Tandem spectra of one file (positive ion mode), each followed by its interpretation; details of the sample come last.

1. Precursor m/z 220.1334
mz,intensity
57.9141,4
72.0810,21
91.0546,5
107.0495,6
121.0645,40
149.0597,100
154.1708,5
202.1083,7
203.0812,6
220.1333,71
The ion is C13H18NO2+. Confidence 1.00. Retention time: 0.8 min.

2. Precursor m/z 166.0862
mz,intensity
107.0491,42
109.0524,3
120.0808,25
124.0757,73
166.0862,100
Likely formula C9H11NO2 ([M+H]+, ion C9H12NO2+). Confidence 0.99. Retention time: 0.8 min.
Chance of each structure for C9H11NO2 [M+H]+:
- 0.35 N-(4-hydroxy-2-methylphenyl)acetamide, CC(=O)Nc1ccc(O)cc1C
- 0.65 not listed

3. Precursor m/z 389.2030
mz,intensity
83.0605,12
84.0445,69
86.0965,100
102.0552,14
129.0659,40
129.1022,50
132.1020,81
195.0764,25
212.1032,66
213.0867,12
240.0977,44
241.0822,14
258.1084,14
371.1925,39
Likely formula C16H28N4O7 ([M+H]+, ion C16H29N4O7+). Class: Carboxylic acids and derivatives. Confidence 0.96. Retention time: 0.9 min.
Chance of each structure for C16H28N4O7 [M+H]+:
- 0.34 Gln-Glu-Leu, CC(C)CC(NC(=O)C(CCC(=O)O)NC(=O)C(N)CCC(N)=O)C(=O)O
- 0.09 Gln-Glu-Ile, CCC(C)C(NC(=O)C(CCC(=O)O)NC(=O)C(N)CCC(N)=O)C(=O)O
- 0.08 Glu-Gln-Leu, CC(C)CC(NC(=O)C(CCC(N)=O)NC(=O)C(N)CCC(=O)O)C(=O)O
- 0.49 not listed

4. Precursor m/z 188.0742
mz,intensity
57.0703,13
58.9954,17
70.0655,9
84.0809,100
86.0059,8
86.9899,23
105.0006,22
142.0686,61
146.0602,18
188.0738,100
Likely formula C8H13NO2S ([M+H]+, ion C8H14NO2S+). Class: Carboxylic acids and derivatives. Confidence 0.90. Retention time: 1.5 min.
Chance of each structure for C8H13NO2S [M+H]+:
- 0.34 2-butan-2-yl-4,5-dihydro-1,3-thiazole-4-carboxylic acid, CCC(C)C1=NC(C(=O)O)CS1
- 0.11 CCCCC1=NC(C(=O)O)CS1 (in silico)
- 0.55 not listed

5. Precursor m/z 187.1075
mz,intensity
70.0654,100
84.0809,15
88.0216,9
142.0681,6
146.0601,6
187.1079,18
Likely formula C8H14N2O3 ([M+H]+, ion C8H15N2O3+). Class: Carboxylic acids and derivatives. Confidence 0.94. Retention time: 1.7 min.
Chance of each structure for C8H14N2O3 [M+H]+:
- 0.12 H-pro-ala-oh, CC(NC(=O)C1CCCN1)C(=O)O
- 0.88 not listed

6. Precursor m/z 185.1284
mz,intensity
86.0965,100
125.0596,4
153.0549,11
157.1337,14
Fragments: 157.1337 C8H17N2O+, 125.0596 C7H9O2+, 86.0965 C5H12N+. The ion is C9H17N2O2+. Class: Carboxylic acids and derivatives. Confidence 1.00. Retention time: 2.0 min.

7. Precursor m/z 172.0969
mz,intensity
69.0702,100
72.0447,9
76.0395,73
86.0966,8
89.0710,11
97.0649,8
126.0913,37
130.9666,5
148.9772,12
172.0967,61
The ion is C8H14NO3+. Class: Carboxylic acids and derivatives. Confidence 1.00. Retention time: 2.0 min.

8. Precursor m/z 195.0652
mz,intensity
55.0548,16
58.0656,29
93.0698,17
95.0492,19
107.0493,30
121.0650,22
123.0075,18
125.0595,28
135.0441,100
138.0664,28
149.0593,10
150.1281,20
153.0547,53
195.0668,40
Likely formula C10H10O4 ([M+H]+, ion C10H11O4+). Confidence 0.88. Retention time: 2.0 min.
Chance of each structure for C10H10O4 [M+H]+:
- 0.39 Piperonyl acetate, CC(=O)OCc1ccc2c(c1)OCO2
- 0.11 3,3a,5,6,7,8b-hexahydrofuro[3,2-b][1]benzofuran-2,8-dione, O=C1CC2OC3=C(C(=O)CCC3)C2O1
- 0.04 [(3S)-6-hydroxy-2,3-dihydro-1-benzofuran-3-yl] acetate, CC(=O)OC1COc2cc(O)ccc21
- 0.03 4-(3-methylfuran-2-yl)oxane-2,6-dione, Cc1ccoc1C1CC(=O)OC(=O)C1
- 0.43 not listed

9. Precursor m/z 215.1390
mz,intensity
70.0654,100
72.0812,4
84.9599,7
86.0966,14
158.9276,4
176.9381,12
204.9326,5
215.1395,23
Likely formula C10H18N2O3 ([M+H]+, ion C10H19N2O3+). Class: Carboxylic acids and derivatives. Confidence 0.92. Retention time: 2.0 min.

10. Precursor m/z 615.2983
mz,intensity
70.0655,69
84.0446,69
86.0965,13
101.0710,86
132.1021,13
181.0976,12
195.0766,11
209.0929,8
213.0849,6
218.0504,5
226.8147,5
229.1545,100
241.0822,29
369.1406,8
Fragments: 229.1545 C11H21N2O3+, 132.1021 C6H14NO2+, 101.0710 C4H9N2O+, 86.0965 C5H12N+, 84.0446 C4H6NO+, 70.0655 C4H8N+. Likely formula C26H42N6O11 ([M+H]+, ion C26H43N6O11+). Confidence 0.92. Retention time: 2.1 min.

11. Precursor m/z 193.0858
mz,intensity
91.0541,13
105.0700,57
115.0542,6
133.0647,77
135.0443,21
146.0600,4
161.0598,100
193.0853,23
[M+H-H2O]+, C11H14O4, c1(OC)cc(C=CCO)cc(OC)c1O, Sinapyl alcohol [level 2]. Class: Benzenoids / Phenols. Retention time: 2.1 min.

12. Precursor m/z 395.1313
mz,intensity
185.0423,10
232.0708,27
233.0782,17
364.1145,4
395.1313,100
The precursor loses C6H10O5 (an anhydrohexose) to 233.0782. [M+Na]+ of Syringin (C17H24O9); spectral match. COc1cc(C=CCO)cc(OC)c1OC1OC(CO)C(O)C(O)C1O A positional isomer or stereoisomer could give the same spectrum. Class: Organic oxygen compounds > Organooxygen compounds. Retention time: 2.1 min.

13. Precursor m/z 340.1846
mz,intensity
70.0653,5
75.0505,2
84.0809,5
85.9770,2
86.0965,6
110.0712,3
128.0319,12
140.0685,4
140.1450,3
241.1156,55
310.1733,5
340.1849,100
Fragments: 310.1733 C13H25N3NaO4+, 241.1156 C9H18N2NaO4+, 128.0319 C3H7NNaO3+, 86.0965 C5H12N+. Likely formula C14H27N3O5 ([M+Na]+, ion C14H27N3NaO5+). Confidence 0.97. Retention time: 2.1 min.
Chance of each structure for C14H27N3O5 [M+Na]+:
- 0.06 Ser-Ile-Val, CCC(C)C(NC(=O)C(N)CO)C(=O)NC(C(=O)O)C(C)C
- 0.04 Ser-Leu-Val, CC(C)CC(NC(=O)C(N)CO)C(=O)NC(C(=O)O)C(C)C
- 0.90 not listed

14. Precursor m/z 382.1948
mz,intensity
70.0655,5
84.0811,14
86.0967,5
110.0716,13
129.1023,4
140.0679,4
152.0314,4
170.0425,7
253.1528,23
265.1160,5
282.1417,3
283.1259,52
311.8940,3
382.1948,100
Peaks explained: 283.1259 C11H20N2NaO5+, 253.1528 C11H22N2NaO3+, 110.0716 C5H8N3+, 84.0811 C5H10N+. Likely formula C16H29N3O6 ([M+Na]+, ion C16H29N3NaO6+). Confidence 0.95. Retention time: 2.2 min.
Chance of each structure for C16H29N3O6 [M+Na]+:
- 0.07 Glu-Ile-Val, CCC(C)C(NC(=O)C(N)CCC(=O)O)C(=O)NC(C(=O)O)C(C)C
- 0.06 Glu-Leu-Val, CC(C)CC(NC(=O)C(N)CCC(=O)O)C(=O)NC(C(=O)O)C(C)C
- 0.87 not listed

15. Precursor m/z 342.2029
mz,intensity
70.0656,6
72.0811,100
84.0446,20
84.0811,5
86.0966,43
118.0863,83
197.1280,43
Main product ions: 197.1280 C10H17N2O2+, 118.0863 C5H12NO2+, 72.0811 C4H10N+. The ion is C16H28N3O5+. Confidence 1.00. Retention time: 2.2 min.
Chance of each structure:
- 0.11 Glu-Ile-Val, CCC(C)C(NC(=O)C(N)CCC(=O)O)C(=O)NC(C(=O)O)C(C)C as [M+H-H2O]+
- 0.09 CCC(C)C(NC(=O)C1CCC(=O)N1)C(=O)NC(C(=O)O)C(C)C as [M+H]+ (in silico)
- 0.80 not listed

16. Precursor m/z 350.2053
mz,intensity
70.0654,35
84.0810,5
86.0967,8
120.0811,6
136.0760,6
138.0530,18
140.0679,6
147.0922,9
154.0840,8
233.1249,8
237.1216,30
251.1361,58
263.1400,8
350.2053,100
Fragments: 251.1361 C11H20N2NaO3+, 237.1216 C10H18N2NaO3+, 70.0654 C4H8N+. Likely formula C16H29N3O4 ([M+Na]+, ion C16H29N3NaO4+). Confidence 0.96. Retention time: 2.2 min.

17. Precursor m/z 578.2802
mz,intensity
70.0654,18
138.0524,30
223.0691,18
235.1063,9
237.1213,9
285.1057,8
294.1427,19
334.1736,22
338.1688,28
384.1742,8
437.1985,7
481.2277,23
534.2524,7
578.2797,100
Likely formula C25H41N5O9 ([M+Na]+, ion C25H41N5NaO9+). Confidence 0.92. Retention time: 2.3 min.

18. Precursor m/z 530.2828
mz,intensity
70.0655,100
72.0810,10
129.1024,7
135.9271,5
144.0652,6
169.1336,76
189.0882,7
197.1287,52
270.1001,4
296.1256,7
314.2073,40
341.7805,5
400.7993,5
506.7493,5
Likely formula C23H39N5O9 ([M+H]+, ion C23H40N5O9+). Class: Polypeptides. Confidence 0.92. Retention time: 2.3 min.

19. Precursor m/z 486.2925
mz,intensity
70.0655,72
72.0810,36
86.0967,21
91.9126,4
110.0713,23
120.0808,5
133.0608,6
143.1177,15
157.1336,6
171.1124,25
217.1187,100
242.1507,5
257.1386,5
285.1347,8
Likely formula C22H39N5O7 ([M+H]+, ion C22H40N5O7+). Confidence 0.97. Retention time: 2.3 min.

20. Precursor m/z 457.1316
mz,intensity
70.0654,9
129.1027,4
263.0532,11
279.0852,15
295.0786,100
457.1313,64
Peaks explained: 295.0786 C12H16NaO7+, 279.0852 C14H15O6+, 263.0532 C11H12NaO6+. Likely formula C18H26O12 ([M+Na]+, ion C18H26NaO12+). Class: Prenol lipids. Confidence 0.98. Retention time: 2.3 min.
Chance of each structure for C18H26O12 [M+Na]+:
- 0.40 COC(=O)CC1C(C(=O)OC)=COC(OC2OC(CO)C(O)C(O)C2O)C1=CCO
- 0.60 not listed

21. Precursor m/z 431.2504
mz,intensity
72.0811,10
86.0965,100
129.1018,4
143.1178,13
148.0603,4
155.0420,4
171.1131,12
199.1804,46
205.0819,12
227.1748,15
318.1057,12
Likely formula C19H34N4O7 ([M+H]+, ion C19H35N4O7+). Class: Polypeptides. Confidence 0.93. Retention time: 2.3 min.

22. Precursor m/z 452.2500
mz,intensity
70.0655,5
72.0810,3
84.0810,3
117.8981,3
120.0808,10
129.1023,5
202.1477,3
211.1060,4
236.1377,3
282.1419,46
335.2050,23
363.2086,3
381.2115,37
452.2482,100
Likely formula C19H35N5O6 ([M+Na]+, ion C19H35N5NaO6+). Confidence 0.94. Retention time: 2.3 min.

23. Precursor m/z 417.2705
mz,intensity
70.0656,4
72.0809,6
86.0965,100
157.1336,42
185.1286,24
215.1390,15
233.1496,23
Likely formula C19H36N4O6 ([M+H]+, ion C19H37N4O6+). Class: Polypeptides. Confidence 0.99. Retention time: 2.3 min.

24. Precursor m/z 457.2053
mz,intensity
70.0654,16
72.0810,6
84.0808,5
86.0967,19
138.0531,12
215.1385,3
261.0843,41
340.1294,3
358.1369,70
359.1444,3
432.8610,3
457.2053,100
Likely formula C21H30N4O6 ([M+Na]+, ion C21H30N4NaO6+). Class: Polypeptides. Confidence 0.98. Retention time: 2.4 min.

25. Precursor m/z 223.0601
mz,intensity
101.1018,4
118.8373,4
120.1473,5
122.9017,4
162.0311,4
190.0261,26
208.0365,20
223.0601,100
The ion is C11H11O5+. Confidence 0.99. Retention time: 2.4 min.
Chance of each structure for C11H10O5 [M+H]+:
- 0.10 Fraxidin, COc1cc2ccc(=O)oc2c(O)c1OC
- 0.06 Leptodactylone, COc1cc(OC)c2ccc(=O)oc2c1O
- 0.05 Arteminin, COc1cc(OC)c2oc(=O)ccc2c1O
- 0.04 COc1cc2oc(=O)ccc2c(O)c1OC
- 0.75 not listed

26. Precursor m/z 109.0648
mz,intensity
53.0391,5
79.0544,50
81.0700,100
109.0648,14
Assigned ions: 81.0700 C6H9+, 79.0544 C6H7+, 53.0391 C4H5+. The ion is C7H9O+. Confidence 1.00. Retention time: 2.4 min.

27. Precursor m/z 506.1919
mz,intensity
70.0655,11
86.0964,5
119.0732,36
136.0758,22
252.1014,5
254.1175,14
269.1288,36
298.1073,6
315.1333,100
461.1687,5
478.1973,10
Likely formula C27H27N3O7 ([M+H]+, ion C27H28N3O7+). Class: Carboxylic acids and derivatives. Confidence 0.95. Retention time: 2.5 min.

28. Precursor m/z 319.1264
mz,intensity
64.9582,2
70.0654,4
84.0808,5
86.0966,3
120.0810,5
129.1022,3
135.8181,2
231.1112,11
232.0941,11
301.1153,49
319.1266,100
Peaks explained: 301.1153 C14H18N2NaO4+, 232.0941 C11H15NNaO3+, 231.1112 C11H16N2NaO2+, 120.0810 C8H10N+, 84.0808 C5H10N+, 70.0654 C4H8N+. Likely formula C14H20N2O5 ([M+Na]+, ion C14H20N2NaO5+). Confidence 0.91. Retention time: 2.5 min.
Chance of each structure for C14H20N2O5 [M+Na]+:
- 0.20 CC(=O)NC(CCCCn1c(C=O)ccc1CO)C(=O)O (in silico)
- 0.07 CC=CC1CC(C(=O)O)N2C(=O)CC(O)C(NC(C)=O)C12
- 0.73 not listed

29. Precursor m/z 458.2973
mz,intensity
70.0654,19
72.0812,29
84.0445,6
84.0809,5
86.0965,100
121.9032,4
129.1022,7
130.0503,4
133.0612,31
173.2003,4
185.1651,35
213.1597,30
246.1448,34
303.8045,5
Likely formula C21H39N5O6 ([M+H]+, ion C21H40N5O6+). Confidence 0.99. Retention time: 2.5 min.

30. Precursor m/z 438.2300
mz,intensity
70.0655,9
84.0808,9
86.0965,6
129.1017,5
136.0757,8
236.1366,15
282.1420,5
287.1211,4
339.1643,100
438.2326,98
Main product ions: 339.1643 C13H24N4NaO5+, 236.1366 C10H19N3NaO2+, 136.0757 C8H10NO+, 86.0965 C5H12N+, 84.0808 C5H10N+, 70.0655 C4H8N+. Likely formula C18H33N5O6 ([M+Na]+, ion C18H33N5NaO6+). Class: Polypeptides. Confidence 0.91. Retention time: 2.5 min.

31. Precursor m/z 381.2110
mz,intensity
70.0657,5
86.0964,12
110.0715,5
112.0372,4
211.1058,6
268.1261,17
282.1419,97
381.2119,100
Fragment formulas: 282.1419 C11H21N3NaO4+, 268.1261 C10H19N3NaO4+, 211.1058 C8H16N2NaO3+, 86.0964 C5H12N+. Likely formula C16H30N4O5 ([M+Na]+, ion C16H30N4NaO5+). Confidence 0.97. Retention time: 2.5 min.

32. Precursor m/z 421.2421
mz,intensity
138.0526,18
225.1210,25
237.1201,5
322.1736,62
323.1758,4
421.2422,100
Fragments: 322.1736 C14H25N3NaO4+, 225.1210 C9H18N2NaO3+. Likely formula C19H34N4O5 ([M+Na]+, ion C19H34N4NaO5+). Confidence 0.99. Retention time: 2.5 min.
Chance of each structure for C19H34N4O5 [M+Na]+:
- 0.06 CCC(C)C(NC(=O)C(C)N)C(=O)N1CCCC1C(=O)NC(C(=O)O)C(C)C (in silico)
- 0.05 CCC(C)C(N)C(=O)NC(C)C(=O)N1CCCC1C(=O)NC(C(=O)O)C(C)C (in silico)
- 0.03 CC(C)CC(N)C(=O)NC(C)C(=O)N1CCCC1C(=O)NC(C(=O)O)C(C)C (in silico)
- 0.86 not listed

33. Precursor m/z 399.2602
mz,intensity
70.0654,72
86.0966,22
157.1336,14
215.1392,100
Likely formula C19H34N4O5 ([M+H]+, ion C19H35N4O5+). Class: Polypeptides. Confidence 1.00. Retention time: 2.5 min.
Chance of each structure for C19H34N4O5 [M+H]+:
- 0.13 CCC(C)C(NC(=O)C(C)N)C(=O)N1CCCC1C(=O)NC(C(=O)O)C(C)C (in silico)
- 0.87 not listed

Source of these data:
Organism: Mus musculus
MS platform: Q Exactive
Social defeat: SHC
Treatment: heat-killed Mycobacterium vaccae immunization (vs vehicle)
Setting: chronic disruption of rhythms
Material: feces
Strain: C57BL/6N
Latitude and longitude as deposited: 40.10 N, 107.25 W
Method: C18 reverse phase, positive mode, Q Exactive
Time: day 62
Project: ONR Primary - Stool
